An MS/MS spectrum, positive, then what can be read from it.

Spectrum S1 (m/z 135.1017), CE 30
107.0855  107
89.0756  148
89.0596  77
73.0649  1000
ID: Composition C6H15O3+; not identified further. Class: Organooxygen compounds. May be an in-source fragment. Confidence 1.00. It comes off at 4.0 min.
Peak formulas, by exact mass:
  m/z 89.0596 C4H9O2+
  m/z 73.0649 C4H9O+

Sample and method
Species: Arabidopsis thaliana
Acquired on: Thermo Q Exactive HF hybrid Orbitrap
Material: plant tissue
Method: HILIC amide, positive mode
Data set: Arabidopsis Nit1 knockout metabolomics
